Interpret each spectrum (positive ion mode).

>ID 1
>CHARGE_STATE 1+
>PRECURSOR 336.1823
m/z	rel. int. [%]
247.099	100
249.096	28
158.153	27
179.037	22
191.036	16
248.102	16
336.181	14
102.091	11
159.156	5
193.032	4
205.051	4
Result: Tentative: Hydroxychloroquine (C18H26ClN3O, [M+H]+), CCN(CCO)CCCC(C)Nc1ccnc2cc(Cl)ccc12, or a close isomer. Retention time: 84 s.
Peak formulas, by exact mass: 102.091 C5H12NO+; 158.153 C9H20NO+ loss of C9H7ClN2; 179.037 C9H8ClN2+ loss of C9H19NO; 191.036 C10H8ClN2+ loss of C8H19NO; 205.051 C11H10ClN2+ loss of C7H17NO; 247.099 C14H16ClN2+ loss of C4H11NO; 336.181 C18H27ClN3O+ precursor

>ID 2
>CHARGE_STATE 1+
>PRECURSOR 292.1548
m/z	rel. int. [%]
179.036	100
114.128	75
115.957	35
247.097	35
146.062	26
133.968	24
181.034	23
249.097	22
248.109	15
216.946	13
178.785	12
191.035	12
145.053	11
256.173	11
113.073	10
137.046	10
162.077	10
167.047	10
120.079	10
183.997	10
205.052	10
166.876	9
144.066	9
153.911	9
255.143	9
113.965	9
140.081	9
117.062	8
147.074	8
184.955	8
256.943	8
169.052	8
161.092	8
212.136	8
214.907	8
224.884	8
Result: Ion C16H23ClN3+, likely [M+H]+ of C16H22ClN3; structure open. Retention time: 91 s.
Structure candidates for C16H22ClN3 [M+H]+, most likely first: Desethylchloroquine, CCNCCCC(C)Nc1ccnc2cc(Cl)ccc12: 0.47; something else: 0.53
Peak formulas, by exact mass: 114.128 C7H16N+ loss of C9H7ClN2; 145.053 C6H10ClN2+ loss of C10H13N; 169.052 C8H10ClN2+ loss of C8H13N; 179.036 C9H8ClN2+ loss of C7H15N; 205.052 C11H10ClN2+ loss of C5H13N; 247.097 C14H16ClN2+ loss of C2H7N

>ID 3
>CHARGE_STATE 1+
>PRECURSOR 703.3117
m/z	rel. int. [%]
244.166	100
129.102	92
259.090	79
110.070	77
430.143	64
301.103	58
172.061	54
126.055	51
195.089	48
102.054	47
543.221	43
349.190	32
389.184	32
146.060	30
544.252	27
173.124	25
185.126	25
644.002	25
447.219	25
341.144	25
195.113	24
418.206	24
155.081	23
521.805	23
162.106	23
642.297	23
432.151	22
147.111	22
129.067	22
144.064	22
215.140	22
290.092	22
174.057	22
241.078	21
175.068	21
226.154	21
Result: C39H40FN8O4+ fits the precursor and fragments; [M+H]+ of C39H39FN8O4. Structure not assigned. Retention time: 201 s.
Peak formulas, by exact mass: 102.054 C4H8NO2+; 110.070 C5H8N3+; 129.102 C6H13N2O+; 144.064 C6H10NO3+; 642.297 C38H37FN7O2+ loss of CH3NO2

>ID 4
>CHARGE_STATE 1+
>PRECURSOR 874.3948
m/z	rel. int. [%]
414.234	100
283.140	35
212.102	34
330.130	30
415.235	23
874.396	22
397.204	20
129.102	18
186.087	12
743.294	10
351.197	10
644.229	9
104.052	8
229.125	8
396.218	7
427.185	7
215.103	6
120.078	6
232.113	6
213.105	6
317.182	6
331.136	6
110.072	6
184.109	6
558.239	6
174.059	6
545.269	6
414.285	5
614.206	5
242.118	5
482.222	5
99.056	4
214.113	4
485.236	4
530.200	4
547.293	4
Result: Ion C36H60N9O14S+, likely [M+H]+ of C36H59N9O14S; structure open. Likely class: Carboxylic acids and derivatives. Retention time: 238 s.
Peak formulas, by exact mass: 99.056 C4H7N2O+; 104.052 C4H10NS+; 129.102 C6H13N2O+; 174.059 C7H12NO2S+; 186.087 C7H12N3O3+; 743.294 C31H47N6O13S+ loss of C5H13N3O; 874.396 C36H60N9O14S+ precursor

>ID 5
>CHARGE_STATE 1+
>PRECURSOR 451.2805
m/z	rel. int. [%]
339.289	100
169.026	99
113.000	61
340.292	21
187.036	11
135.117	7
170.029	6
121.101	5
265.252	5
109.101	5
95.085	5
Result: Level 3: related to LPA 18:1, with +CH2 (+14.0157 Da). Likely C22H43O7P, observed as [M+H]+. Suggests one more CH2 (methylated form or homolog). Treat the relationship as a lead only. Retention time: 603 s.
Peak formulas, by exact mass: 95.085 C7H11+; 109.101 C8H13+; 113.000 CH6O4P+; 121.101 C9H13+; 135.117 C10H15+; 169.026 C4H10O5P+; 187.036 C4H12O6P+; 265.252 C18H33O+ loss of C4H11O6P; 339.289 C21H39O3+ loss of CH5O4P

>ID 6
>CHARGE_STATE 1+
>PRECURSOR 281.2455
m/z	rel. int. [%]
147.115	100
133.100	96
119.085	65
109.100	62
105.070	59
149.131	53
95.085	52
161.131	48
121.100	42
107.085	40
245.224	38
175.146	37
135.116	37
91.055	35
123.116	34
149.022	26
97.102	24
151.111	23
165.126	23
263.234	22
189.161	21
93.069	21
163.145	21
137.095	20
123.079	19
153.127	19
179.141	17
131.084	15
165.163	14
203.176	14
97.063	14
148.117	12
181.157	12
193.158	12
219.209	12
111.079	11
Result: Tentative: FA 18:2 (C18H32O2, [M+H]+). Retention time: 659 s.
Peak formulas, by exact mass: 91.055 C7H7+ loss of C11H26O2; 93.069 C7H9+ loss of C11H24O2; 95.085 C7H11+ loss of C11H22O2; 97.063 C6H9O+ loss of C12H24O; 97.102 C7H13+ loss of C11H20O2; 105.070 C8H9+ loss of C10H24O2; 107.085 C8H11+ loss of C10H22O2; 109.100 C8H13+ loss of C10H20O2; 111.079 C7H11O+ loss of C11H22O; 119.085 C9H11+ loss of C9H22O2; 121.100 C9H13+ loss of C9H20O2; 123.079 C8H11O+ loss of C10H22O; 123.116 C9H15+ loss of C9H18O2; 133.100 C10H13+ loss of C8H20O2; 135.116 C10H15+ loss of C8H18O2; 137.095 C9H13O+ loss of C9H20O; 147.115 C11H15+ loss of C7H18O2; 149.131 C11H17+ loss of C7H16O2; 151.111 C10H15O+ loss of C8H18O; 153.127 C10H17O+ loss of C8H16O; 165.126 C11H17O+ loss of C7H16O; 245.224 C18H29+ loss of 2 H2O

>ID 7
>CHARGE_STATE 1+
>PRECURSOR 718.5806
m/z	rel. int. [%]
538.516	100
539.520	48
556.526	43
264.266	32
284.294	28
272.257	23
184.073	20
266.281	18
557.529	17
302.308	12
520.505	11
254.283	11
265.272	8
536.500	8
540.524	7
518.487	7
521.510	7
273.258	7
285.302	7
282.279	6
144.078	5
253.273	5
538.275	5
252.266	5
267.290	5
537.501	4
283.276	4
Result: Ion C40H80NO9+, likely [M+H]+ of C40H79NO9; structure open. Likely class: Sphingolipids. Retention time: 773 s.
Peak formulas, by exact mass: 252.266 C17H34N+; 254.283 C17H36N+; 264.266 C18H34N+; 272.257 C16H34NO2+; 282.279 C18H36NO+; 284.294 C18H38NO+; 520.505 C34H66NO2+ loss of C6H14O7; 521.510 C38H65+ loss of C2H15NO9; 536.500 C34H66NO3+ loss of C6H14O6; 537.501 C38H65O+ loss of C2H15NO8; 538.516 C34H68NO3+ loss of C6H12O6; 556.526 C34H70NO4+ loss of C6H10O5

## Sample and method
Organism: Homo sapiens
Instrument: maXis
Preparation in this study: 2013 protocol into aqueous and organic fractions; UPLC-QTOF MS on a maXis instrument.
Method: aqueous extract, maXis
Material: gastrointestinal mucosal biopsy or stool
Project: Human dataset
Keywords: Human, Gastrointestinal tract
